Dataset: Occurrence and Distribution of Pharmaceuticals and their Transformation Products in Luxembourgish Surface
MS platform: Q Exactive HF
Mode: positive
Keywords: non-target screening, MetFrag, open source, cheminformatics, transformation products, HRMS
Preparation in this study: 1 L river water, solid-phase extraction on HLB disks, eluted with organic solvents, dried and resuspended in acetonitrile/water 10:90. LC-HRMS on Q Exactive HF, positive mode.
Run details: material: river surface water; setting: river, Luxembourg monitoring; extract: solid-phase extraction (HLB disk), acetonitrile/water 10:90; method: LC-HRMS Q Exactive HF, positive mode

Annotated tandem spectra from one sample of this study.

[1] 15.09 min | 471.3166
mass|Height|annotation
59.0494|0.114|C3H7O+
87.0442|0.094|C4H7O2+
89.0598|1.000|C4H9O2+
103.0755|0.025|
131.0704|0.032|
133.0861|0.567|C6H13O3+
177.1124|0.034|
Interpretation: The ion is C22H47O10+.

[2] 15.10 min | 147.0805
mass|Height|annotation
91.0544|0.052|C7H7+ (C3H4O lost)
105.0701|0.047|C8H9+ (C2H2O lost)
119.0857|0.094|C9H11+ (CO lost)
128.0622|0.018|
129.0700|0.644|C10H9+ (H2O lost)
147.0806|1.000|precursor
Interpretation: The ion is C10H11O+.

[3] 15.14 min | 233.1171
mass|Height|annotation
59.0494|0.193|C3H7O+
105.0700|0.023|
119.0856|0.033|
131.0856|0.034|
143.0858|0.027|
145.1013|0.315|C11H13+ (C3H4O3 lost)
147.0807|0.036|
159.1170|0.106|C12H15+ (C2H2O3 lost)
163.1119|0.046|C11H15O+ (C3H2O2 lost)
169.1012|0.021|
172.0882|0.027|
173.0962|0.091|C12H13O+ (C2H4O2 lost)
173.1327|0.081|
175.0756|0.076|C11H11O2+ (C3H6O lost)
175.1119|0.023|
177.0912|0.024|
187.1119|0.241|C13H15O+ (CH2O2 lost)
187.1485|0.044|
191.1068|0.040|C12H15O2+ (C2H2O lost)
191.1429|0.026|
197.1328|0.021|
205.1225|1.000|C13H17O2+ (CO lost)
215.0709|0.026|
215.1071|0.057|C14H15O2+ (H2O lost)
215.1434|0.052|
233.1173|0.797|precursor
Interpretation: The ion is C14H17O3+.
